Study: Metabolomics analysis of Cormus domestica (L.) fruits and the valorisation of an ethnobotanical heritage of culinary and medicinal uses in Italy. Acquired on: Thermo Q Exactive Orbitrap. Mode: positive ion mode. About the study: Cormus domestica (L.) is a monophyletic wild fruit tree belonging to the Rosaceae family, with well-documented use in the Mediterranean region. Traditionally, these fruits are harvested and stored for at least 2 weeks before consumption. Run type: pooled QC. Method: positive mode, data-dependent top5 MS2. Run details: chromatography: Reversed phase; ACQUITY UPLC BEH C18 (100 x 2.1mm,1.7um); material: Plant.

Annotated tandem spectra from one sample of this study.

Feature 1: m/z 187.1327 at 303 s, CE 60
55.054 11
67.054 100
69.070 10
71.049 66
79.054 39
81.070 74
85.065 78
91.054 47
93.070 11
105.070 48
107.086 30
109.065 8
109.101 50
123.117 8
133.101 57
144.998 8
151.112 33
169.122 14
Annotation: Composition C10H19O3+; not identified further. Confidence 0.94.
Peaks:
169.122 = C10H17O2+ loss of H2O
151.112 = C10H15O+ loss of 2 H2O
133.101 = C10H13+ loss of 3 H2O
123.117 = C9H15+ loss of CH2O2 + H2O
109.101 = C8H13+ loss of C2H6O3
109.065 = C7H9O+ loss of C3H10O2
107.086 = C8H11+ loss of C2H8O3
105.070 = C8H9+ loss of C2H10O3
93.070 = C7H9+ loss of C3H10O3
91.054 = C7H7+ loss of C3H12O3
85.065 = C5H9O+ loss of C5H10O2
81.070 = C6H9+ loss of C4H10O3
79.054 = C6H7+ loss of C4H12O3
71.049 = C4H7O+ loss of C6H12O2
69.070 = C5H9+ loss of C5H10O3
67.054 = C5H7+ loss of C5H12O3
55.054 = C4H7+ loss of C6H12O3

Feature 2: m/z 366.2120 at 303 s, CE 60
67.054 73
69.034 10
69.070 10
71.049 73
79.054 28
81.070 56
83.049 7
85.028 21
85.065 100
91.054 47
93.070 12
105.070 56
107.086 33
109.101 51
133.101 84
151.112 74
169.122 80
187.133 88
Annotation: C16H32NO8+; most likely C16H28O8 as [M+NH4]+. No structure assigned. Confidence 0.98.
Peaks:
187.133 = C10H19O3+ loss of C6H13NO5
169.122 = C10H17O2+ loss of C6H15NO6
151.112 = C10H15O+
133.101 = C10H13+
109.101 = C8H13+
107.086 = C8H11+
105.070 = C8H9+
93.070 = C7H9+
91.054 = C7H7+
85.065 = C5H9O+
85.028 = C4H5O2+
83.049 = C5H7O+
81.070 = C6H9+
79.054 = C6H7+
71.049 = C4H7O+
69.070 = C5H9+
69.034 = C4H5O+
67.054 = C5H7+

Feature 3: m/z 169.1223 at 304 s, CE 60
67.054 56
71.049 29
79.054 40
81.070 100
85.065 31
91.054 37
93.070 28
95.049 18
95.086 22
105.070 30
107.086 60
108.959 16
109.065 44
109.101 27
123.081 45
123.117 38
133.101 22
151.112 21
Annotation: The ion is best explained as C10H17O2+. Possibly an in-source product of 2.
Peaks:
151.112 = C10H15O+ loss of H2O
133.101 = C10H13+ loss of 2 H2O
123.117 = C9H15+ loss of CH2O2
123.081 = C8H11O+ loss of C2H6O
109.101 = C8H13+ loss of C2H4O2
109.065 = C7H9O+ loss of C3H8O
107.086 = C8H11+ loss of C2H6O2
105.070 = C8H9+ loss of C2H8O2
95.086 = C7H11+ loss of C3H6O2
95.049 = C6H7O+ loss of C4H10O
93.070 = C7H9+ loss of C3H8O2
91.054 = C7H7+ loss of C3H10O2
85.065 = C5H9O+ loss of C5H8O
81.070 = C6H9+ loss of C4H8O2
79.054 = C6H7+ loss of C4H10O2
71.049 = C4H7O+ loss of C6H10O
67.054 = C5H7+ loss of C5H10O2

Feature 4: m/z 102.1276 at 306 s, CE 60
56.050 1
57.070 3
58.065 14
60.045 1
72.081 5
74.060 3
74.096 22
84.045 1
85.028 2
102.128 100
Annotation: Composition C6H16N+; not identified further. Likely class: Organonitrogen compounds. Confidence 1.00.
Peaks:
102.128 = C6H16N+ precursor
74.096 = C4H12N+ loss of C2H4
72.081 = C4H10N+ loss of C2H6
58.065 = C3H8N+ loss of C3H8
57.070 = C4H9+ loss of C2H7N

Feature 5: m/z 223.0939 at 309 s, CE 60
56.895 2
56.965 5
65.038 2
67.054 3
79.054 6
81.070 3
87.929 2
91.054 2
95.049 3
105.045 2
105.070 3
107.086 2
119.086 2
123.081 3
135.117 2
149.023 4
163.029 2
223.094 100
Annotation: C10H16NaO4+; most likely C10H16O4 as [M+Na]+. No structure assigned. This ion alone may not settle the call. Confidence 0.92.
Peaks:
223.094 = C10H16NaO4+ precursor
123.081 = C8H11O+ loss of C2H5NaO3
119.086 = C9H11+ loss of CH5NaO4
107.086 = C8H11+ loss of C2H5NaO4
105.070 = C8H9+ loss of C2H7NaO4
95.049 = C6H7O+ loss of C4H9NaO3
91.054 = C7H7+ loss of C3H9NaO4
81.070 = C6H9+ loss of C4H7NaO4
79.054 = C6H7+ loss of C4H9NaO4
67.054 = C5H7+ loss of C5H9NaO4
65.038 = C5H5+ loss of C5H11NaO4

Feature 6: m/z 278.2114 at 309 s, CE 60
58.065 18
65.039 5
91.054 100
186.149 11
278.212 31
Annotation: C17H28NO2+; most likely C17H28NO2 as [M]+. No structure assigned. Likely class: Benzene and substituted derivatives. Confidence 0.91.
Peaks:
278.212 = C17H28NO2+ precursor
186.149 = C10H20NO2+ loss of C7H8
91.054 = C7H7+ loss of C10H21NO2
65.039 = C5H5+
58.065 = C3H8N+
Chance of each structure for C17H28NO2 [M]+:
C[N+](C)(CCCCCCCC(=O)O)Cc1ccccc1 (in silico) (0.24)
none of these (0.76)

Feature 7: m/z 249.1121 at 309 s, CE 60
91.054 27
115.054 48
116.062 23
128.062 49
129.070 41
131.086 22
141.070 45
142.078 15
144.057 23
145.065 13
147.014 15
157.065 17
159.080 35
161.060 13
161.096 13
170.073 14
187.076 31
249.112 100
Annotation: Composition C14H17O4+; not identified further. Confidence 1.00.
Peaks:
249.112 = C14H17O4+ precursor
187.076 = C12H11O2+ loss of C2H6O2
170.073 = C12H10O+•
161.096 = C11H13O+ loss of C3H4O3
161.060 = C10H9O2+ loss of C4H8O2
159.080 = C11H11O+ loss of C3H6O3
157.065 = C11H9O+ loss of C3H8O3
145.065 = C10H9O+ loss of C4H8O3
144.057 = C10H8O+•
142.078 = C11H10+•
141.070 = C11H9+ loss of C3H8O4
131.086 = C10H11+ loss of C4H6O4
129.070 = C10H9+ loss of C4H8O4
128.062 = C10H8+•
116.062 = C9H8+•
115.054 = C9H7+ loss of C5H10O4
91.054 = C7H7+ loss of C7H10O4

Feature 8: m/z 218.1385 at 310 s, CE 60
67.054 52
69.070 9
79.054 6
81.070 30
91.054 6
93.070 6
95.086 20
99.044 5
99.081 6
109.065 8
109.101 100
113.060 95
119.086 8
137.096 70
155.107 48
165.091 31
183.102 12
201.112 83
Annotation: Composition C10H20NO4+; not identified further. Confidence 1.00.
Peaks:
201.112 = C10H17O4+ loss of NH3
183.102 = C10H15O3+ loss of H2O + NH3
165.091 = C10H13O2+ loss of 2 H2O + NH3
155.107 = C9H15O2+ loss of CH5NO2
137.096 = C9H13O+ loss of CH7NO3
119.086 = C9H11+ loss of CH9NO4
113.060 = C6H9O2+ loss of C4H11NO2
109.101 = C8H13+ loss of C2H7NO4
109.065 = C7H9O+ loss of C3H11NO3
99.081 = C6H11O+ loss of C4H9NO3
99.044 = C5H7O2+ loss of C5H13NO2
95.086 = C7H11+ loss of C3H9NO4
93.070 = C7H9+ loss of C3H11NO4
91.054 = C7H7+ loss of C3H13NO4
81.070 = C6H9+ loss of C4H11NO4
79.054 = C6H7+ loss of C4H13NO4
69.070 = C5H9+ loss of C5H11NO4
67.054 = C5H7+ loss of C5H13NO4

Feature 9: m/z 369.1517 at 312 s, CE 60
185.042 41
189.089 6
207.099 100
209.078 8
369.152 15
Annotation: C16H26NaO8+; most likely C16H26O8 as [M+Na]+. No structure assigned. Confidence 1.00.
Peaks:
369.152 = C16H26NaO8+ precursor
209.078 = C9H14NaO4+ loss of C7H12O4
207.099 = C10H16NaO3+ loss of C6H10O5
189.089 = C10H14NaO2+ loss of C6H12O6
185.042 = C6H10NaO5+ loss of C10H16O3

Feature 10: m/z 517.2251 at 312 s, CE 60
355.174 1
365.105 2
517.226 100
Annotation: Composition C22H38NaO12+; not identified further. Confidence 0.98.
Peaks:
517.226 = C22H38NaO12+ precursor
365.105 = C12H22NaO11+ loss of C10H16O

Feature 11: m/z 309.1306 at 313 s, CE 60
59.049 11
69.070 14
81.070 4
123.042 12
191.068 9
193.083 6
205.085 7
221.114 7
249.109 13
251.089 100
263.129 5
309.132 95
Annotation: C14H22NaO6+; most likely C14H22O6 as [M+Na]+. No structure assigned. Confidence 0.99.
Peaks:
309.132 = C14H22NaO6+ precursor
251.089 = C11H16NaO5+ loss of C3H6O
249.109 = C12H18NaO4+ loss of C2H4O2
221.114 = C11H18NaO3+ loss of C3H4O3
205.085 = C10H14NaO3+ loss of C4H8O3
193.083 = C9H14NaO3+ loss of C5H8O3
191.068 = C9H12NaO3+ loss of C5H10O3
123.042 = C5H8NaO2+ loss of C9H14O4
69.070 = C5H9+
59.049 = C3H7O+

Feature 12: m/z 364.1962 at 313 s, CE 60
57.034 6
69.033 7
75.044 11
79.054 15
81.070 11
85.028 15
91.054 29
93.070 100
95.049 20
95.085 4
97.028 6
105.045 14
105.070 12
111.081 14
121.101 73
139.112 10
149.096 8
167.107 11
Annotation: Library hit: [(2S,3R,4S,5S,6R)-3,4,5-trihydroxy-6-(hydroxymethyl)oxan-2-yl] (2E,6E)-8-hydroxy-2,6-dimethylocta-2,6-dienoate; C16H26O8; [M+NH4]+; CC(=CCO)CCC=C(C)C(=O)OC1OC(CO)C(O)C(O)C1O. Isomers are not excluded. Class: Prenol lipids.
Peaks:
149.096 = C10H13O+
139.112 = C9H15O+
121.101 = C9H13+
111.081 = C7H11O+
105.070 = C8H9+
97.028 = C5H5O2+
95.085 = C7H11+
95.049 = C6H7O+
93.070 = C7H9+
91.054 = C7H7+
85.028 = C4H5O2+
81.070 = C6H9+
79.054 = C6H7+
75.044 = C3H7O2+
69.033 = C4H5O+
57.034 = C3H5O+

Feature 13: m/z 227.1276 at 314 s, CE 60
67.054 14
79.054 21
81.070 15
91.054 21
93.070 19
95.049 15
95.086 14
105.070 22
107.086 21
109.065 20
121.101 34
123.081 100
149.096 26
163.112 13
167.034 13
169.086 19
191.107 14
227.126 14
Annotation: C12H19O4+; most likely C12H18O4 as [M+H]+. No structure assigned. Confidence 0.82.
Peaks:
227.126 = C12H19O4+ precursor
191.107 = C12H15O2+ loss of 2 H2O
169.086 = C9H13O3+ loss of C3H6O
163.112 = C11H15O+ loss of CH2O2 + H2O
149.096 = C10H13O+ loss of C2H6O3
123.081 = C8H11O+ loss of C4H8O3
121.101 = C9H13+ loss of C3H6O4
109.065 = C7H9O+ loss of C5H10O3
107.086 = C8H11+ loss of C4H8O4
105.070 = C8H9+ loss of C4H10O4
95.086 = C7H11+ loss of C5H8O4
95.049 = C6H7O+ loss of C6H12O3
93.070 = C7H9+ loss of C5H10O4
91.054 = C7H7+ loss of C5H12O4
81.070 = C6H9+ loss of C6H10O4
79.054 = C6H7+ loss of C6H12O4
67.054 = C5H7+ loss of C7H12O4

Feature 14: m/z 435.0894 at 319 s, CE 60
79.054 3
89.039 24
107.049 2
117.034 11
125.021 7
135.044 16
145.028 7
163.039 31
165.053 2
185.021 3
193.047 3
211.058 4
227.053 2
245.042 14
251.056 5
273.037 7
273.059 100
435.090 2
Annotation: C18H20NaO11+; most likely C18H20O11 as [M+Na]+. No structure assigned. Confidence 0.98.
Peaks:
435.090 = C18H20NaO11+ precursor
273.059 = C9H14NaO8+ loss of C9H6O3
273.037 = C12H10NaO6+ loss of C6H10O5
251.056 = C12H11O6+ loss of C6H9NaO5
245.042 = C11H10NaO5+ loss of C7H10O6
211.058 = C8H12NaO5+
163.039 = C9H7O3+
145.028 = C9H5O2+
135.044 = C8H7O2+
125.021 = C4H6NaO3+
117.034 = C8H5O+
89.039 = C7H5+

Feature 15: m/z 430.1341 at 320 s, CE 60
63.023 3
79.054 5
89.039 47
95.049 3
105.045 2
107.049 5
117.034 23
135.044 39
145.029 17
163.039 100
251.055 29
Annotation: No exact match. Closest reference: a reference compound, O=C(C=Cc1ccc(O)c(O)c1)OC1C(O)C=C(C(=O)O)OC1C(O)CO ([M+NH4]+ 400.1238), shifted by +30.0106 (+CH2O). 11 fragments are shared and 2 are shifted. Ion C18H24NO11+, neutral C18H20O11. The scaffold is a hypothesis.
Peaks:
163.039 = C9H7O3+
145.029 = C9H5O2+
135.044 = C8H7O2+
117.034 = C8H5O+
107.049 = C7H7O+
95.049 = C6H7O+
89.039 = C7H5+
79.054 = C6H7+
63.023 = C5H3+

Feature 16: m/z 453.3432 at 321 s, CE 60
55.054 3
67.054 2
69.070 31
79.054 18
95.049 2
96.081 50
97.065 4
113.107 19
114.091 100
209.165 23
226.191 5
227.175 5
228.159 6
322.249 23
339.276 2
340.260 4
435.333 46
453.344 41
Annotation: Composition C24H45N4O4+; not identified further. Likely class: Lactams. Confidence 0.99.
Peaks:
453.344 = C24H45N4O4+ precursor
435.333 = C24H43N4O3+ loss of H2O
340.260 = C18H34N3O3+ loss of C6H11NO
322.249 = C18H32N3O2+ loss of C6H13NO2
228.159 = C12H22NO3+
227.175 = C12H23N2O2+
226.191 = C12H24N3O+
209.165 = C12H21N2O+
114.091 = C6H12NO+
113.107 = C6H13N2+
97.065 = C6H9O+
96.081 = C6H10N+
79.054 = C6H7+
69.070 = C5H9+

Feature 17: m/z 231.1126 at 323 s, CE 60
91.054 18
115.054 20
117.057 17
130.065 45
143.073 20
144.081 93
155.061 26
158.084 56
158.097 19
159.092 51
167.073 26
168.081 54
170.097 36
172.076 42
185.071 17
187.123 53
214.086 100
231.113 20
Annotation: C13H15N2O2+; most likely C13H14N2O2 as [M+H]+. No structure assigned. Confidence 0.83.
Peaks:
231.113 = C13H15N2O2+ precursor
214.086 = C13H12NO2+ loss of NH3
187.123 = C12H15N2+ loss of CO2
185.071 = C11H9N2O+ loss of C2H6O
172.076 = C11H10NO+ loss of C2H5NO
170.097 = C12H12N+ loss of CH3NO2
168.081 = C12H10N+ loss of CH5NO2
167.073 = C12H9N+•
159.092 = C10H11N2+ loss of C3H4O2
158.097 = C11H12N+ loss of C2H3NO2
158.084 = C10H10N2+•
155.061 = C10H7N2+ loss of C3H8O2
144.081 = C10H10N+ loss of C3H5NO2
143.073 = C10H9N+•
130.065 = C9H8N+ loss of C4H7NO2
117.057 = C8H7N+•
115.054 = C9H7+ loss of C4H8N2O2
91.054 = C7H7+ loss of C6H8N2O2

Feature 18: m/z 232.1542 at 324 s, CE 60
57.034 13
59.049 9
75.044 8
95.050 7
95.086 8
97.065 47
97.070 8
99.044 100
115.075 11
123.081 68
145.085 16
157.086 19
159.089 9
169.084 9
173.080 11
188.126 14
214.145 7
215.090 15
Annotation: C11H22NO4+; most likely C11H18O4 as [M+NH4]+. No structure assigned. Confidence 0.91.
Peaks:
157.086 = C8H13O3+ loss of C3H9NO
123.081 = C8H11O+ loss of C3H11NO3
115.075 = C6H11O2+ loss of C5H11NO2
99.044 = C5H7O2+ loss of C6H15NO2
97.065 = C6H9O+ loss of C5H13NO3
95.086 = C7H11+ loss of C4H11NO4
95.050 = C6H7O+ loss of C5H15NO3
75.044 = C3H7O2+ loss of C8H15NO2
59.049 = C3H7O+ loss of C8H15NO3
57.034 = C3H5O+ loss of C8H17NO3

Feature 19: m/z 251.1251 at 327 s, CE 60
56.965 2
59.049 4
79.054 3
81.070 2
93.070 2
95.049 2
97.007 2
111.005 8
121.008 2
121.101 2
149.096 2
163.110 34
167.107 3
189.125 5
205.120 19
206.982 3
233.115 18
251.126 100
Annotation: C12H20NaO4+; most likely C12H20O4 as [M+Na]+. No structure assigned. Confidence 0.92.
Peaks:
251.126 = C12H20NaO4+ precursor
233.115 = C12H18NaO3+ loss of H2O
205.120 = C11H18NaO2+ loss of CH2O2
189.125 = C11H18NaO+ loss of CH2O3
167.107 = C10H15O2+ loss of C2H5NaO2
163.110 = C9H16NaO+ loss of C3H4O3
149.096 = C10H13O+ loss of C2H7NaO3
121.101 = C9H13+ loss of C3H7NaO4
111.005 = C3H4NaO3+ loss of C9H16O
95.049 = C6H7O+ loss of C6H13NaO3
93.070 = C7H9+ loss of C5H11NaO4
81.070 = C6H9+ loss of C6H11NaO4
79.054 = C6H7+ loss of C6H13NaO4
59.049 = C3H7O+ loss of C9H13NaO3

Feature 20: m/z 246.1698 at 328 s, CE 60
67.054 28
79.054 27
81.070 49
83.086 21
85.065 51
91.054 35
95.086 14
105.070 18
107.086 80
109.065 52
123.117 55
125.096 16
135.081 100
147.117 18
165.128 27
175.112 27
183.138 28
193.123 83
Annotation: Composition C12H24NO4+; not identified further. Confidence 1.00.
Peaks:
193.123 = C12H17O2+ loss of 2 H2O + NH3
183.138 = C11H19O2+ loss of CH5NO2
175.112 = C12H15O+ loss of H9NO3
165.128 = C11H17O+ loss of CH7NO3
147.117 = C11H15+ loss of CH9NO4
135.081 = C9H11O+ loss of C3H13NO3
125.096 = C8H13O+ loss of C4H11NO3
123.117 = C9H15+ loss of C3H9NO4
109.065 = C7H9O+ loss of C5H15NO3
107.086 = C8H11+ loss of C4H13NO4
105.070 = C8H9+ loss of C4H15NO4
95.086 = C7H11+ loss of C5H13NO4
91.054 = C7H7+ loss of C5H17NO4
85.065 = C5H9O+ loss of C7H15NO3
83.086 = C6H11+ loss of C6H13NO4
81.070 = C6H9+ loss of C6H15NO4
79.054 = C6H7+ loss of C6H17NO4
67.054 = C5H7+ loss of C7H17NO4

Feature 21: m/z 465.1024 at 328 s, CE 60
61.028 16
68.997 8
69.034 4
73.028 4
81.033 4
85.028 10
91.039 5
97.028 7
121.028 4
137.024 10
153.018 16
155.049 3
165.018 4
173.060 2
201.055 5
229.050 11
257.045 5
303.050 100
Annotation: [M+H]+, C21H20O12, O=c1c(OC2OC(CO)C(O)C(O)C2O)c(-c2ccc(O)c(O)c2)oc2cc(O)cc(O)c12, Hyperoside [level 2] Regioisomers cannot be ruled out by MS2. Belongs to Flavonoids.
Peaks:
303.050 = C15H11O7+ loss of C6H10O5
257.045 = C14H9O5+
229.050 = C13H9O4+
201.055 = C12H9O3+
173.060 = C11H9O2+
165.018 = C8H5O4+
155.049 = C11H7O+
153.018 = C7H5O4+
137.024 = C7H5O3+
121.028 = C7H5O2+
97.028 = C5H5O2+
91.039 = C3H7O3+
85.028 = C4H5O2+
81.033 = C5H5O+
73.028 = C3H5O2+
69.034 = C4H5O+
68.997 = C3HO2+
61.028 = C2H5O2+

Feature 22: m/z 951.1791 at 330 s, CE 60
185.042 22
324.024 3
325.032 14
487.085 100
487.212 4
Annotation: Composition C42H40NaO24+; not identified further. Likely class: Flavonoids. Confidence 0.98.
Peaks:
487.212 = C30H31O6+
487.085 = C21H20NaO12+
325.032 = C15H10NaO7+
185.042 = C6H10NaO5+

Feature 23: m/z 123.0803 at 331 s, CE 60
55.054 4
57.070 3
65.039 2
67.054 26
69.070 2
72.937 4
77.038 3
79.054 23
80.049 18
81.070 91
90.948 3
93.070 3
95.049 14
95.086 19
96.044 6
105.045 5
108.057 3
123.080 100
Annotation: C8H11O+; most likely C8H10O as [M+H]+. No structure assigned. Confidence 0.97.
Peaks:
123.080 = C8H11O+ precursor
95.086 = C7H11+ loss of CO
95.049 = C6H7O+ loss of C2H4
81.070 = C6H9+ loss of C2H2O
79.054 = C6H7+ loss of C2H4O
67.054 = C5H7+ loss of C3H4O
55.054 = C4H7+ loss of C4H4O
Chance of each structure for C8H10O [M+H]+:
4-Ethylphenol, CCc1ccc(O)cc1 (0.14)
1-Phenylethanol, CC(O)c1ccccc1 (0.07)
2-Ethylphenol, CCc1ccccc1O (0.04)
2-Methylbenzyl alcohol, Cc1ccccc1CO (0.03)
none of these (0.72)

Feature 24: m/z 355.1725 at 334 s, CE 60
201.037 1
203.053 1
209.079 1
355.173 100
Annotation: Composition C16H28NaO7+; not identified further. Confidence 0.97.
Peaks:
355.173 = C16H28NaO7+ precursor
209.079 = C9H14NaO4+ loss of C7H14O3
203.053 = C6H12NaO6+ loss of C10H16O
201.037 = C6H10NaO6+ loss of C10H18O

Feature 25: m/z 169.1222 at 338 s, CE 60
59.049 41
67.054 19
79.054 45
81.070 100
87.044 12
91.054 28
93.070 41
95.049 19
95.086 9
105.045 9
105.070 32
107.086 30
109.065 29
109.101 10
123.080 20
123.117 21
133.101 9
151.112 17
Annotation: Composition C10H17O2+; not identified further. Confidence 1.00.
Peaks:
151.112 = C10H15O+ loss of H2O
133.101 = C10H13+ loss of 2 H2O
123.117 = C9H15+ loss of CH2O2
123.080 = C8H11O+ loss of C2H6O
109.101 = C8H13+ loss of C2H4O2
109.065 = C7H9O+ loss of C3H8O
107.086 = C8H11+ loss of C2H6O2
105.070 = C8H9+ loss of C2H8O2
95.086 = C7H11+ loss of C3H6O2
95.049 = C6H7O+ loss of C4H10O
93.070 = C7H9+ loss of C3H8O2
91.054 = C7H7+ loss of C3H10O2
87.044 = C4H7O2+ loss of C6H10
81.070 = C6H9+ loss of C4H8O2
79.054 = C6H7+ loss of C4H10O2
67.054 = C5H7+ loss of C5H10O2
59.049 = C3H7O+ loss of C7H10O

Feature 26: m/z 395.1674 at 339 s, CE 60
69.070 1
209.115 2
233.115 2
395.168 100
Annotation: Composition C18H28NaO8+; not identified further. Confidence 0.92.
Peaks:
395.168 = C18H28NaO8+ precursor
233.115 = C12H18NaO3+ loss of C6H10O5
209.115 = C10H18NaO3+ loss of C8H10O5
69.070 = C5H9+

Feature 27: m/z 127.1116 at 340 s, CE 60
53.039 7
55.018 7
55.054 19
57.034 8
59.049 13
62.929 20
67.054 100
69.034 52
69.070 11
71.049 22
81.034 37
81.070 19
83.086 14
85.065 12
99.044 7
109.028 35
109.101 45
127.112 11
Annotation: Composition C8H15O+; not identified further. Confidence 1.00.
Peaks:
127.112 = C8H15O+ precursor
109.101 = C8H13+ loss of H2O
85.065 = C5H9O+ loss of C3H6
83.086 = C6H11+ loss of C2H4O
81.070 = C6H9+ loss of C2H6O
71.049 = C4H7O+ loss of C4H8
69.070 = C5H9+ loss of C3H6O
69.034 = C4H5O+ loss of C4H10
67.054 = C5H7+ loss of C3H8O
59.049 = C3H7O+ loss of C5H8
57.034 = C3H5O+ loss of C5H10
55.054 = C4H7+ loss of C4H8O
55.018 = C3H3O+ loss of C5H12
53.039 = C4H5+ loss of C4H10O

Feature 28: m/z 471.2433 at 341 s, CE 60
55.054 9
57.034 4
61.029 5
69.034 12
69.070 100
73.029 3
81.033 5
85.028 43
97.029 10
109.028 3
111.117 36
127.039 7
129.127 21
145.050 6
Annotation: Level 2: C20H38O12 | [M+H]+ | CC(C)CCC(O)CCOC1OC(CO)C(O)C(O)C1OC1OC(CO)C(O)C(O)C1O Regioisomers cannot be ruled out by MS2.
Peaks:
129.127 = C8H17O+
127.039 = C6H7O3+
111.117 = C8H15+
109.028 = C6H5O2+
97.029 = C5H5O2+
85.028 = C4H5O2+
81.033 = C5H5O+
73.029 = C3H5O2+
69.070 = C5H9+
69.034 = C4H5O+
61.029 = C2H5O2+
57.034 = C3H5O+
55.054 = C4H7+

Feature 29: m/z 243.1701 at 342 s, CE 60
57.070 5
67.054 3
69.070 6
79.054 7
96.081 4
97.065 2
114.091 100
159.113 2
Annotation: C12H23N2O3+; most likely C12H22N2O3 as [M+H]+. No structure assigned. Likely class: Fatty Acyls. Confidence 0.87.
Peaks:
114.091 = C6H12NO+ loss of C6H11NO2
79.054 = C6H7+ loss of C6H16N2O3
69.070 = C5H9+ loss of C7H14N2O3
57.070 = C4H9+ loss of C8H14N2O3
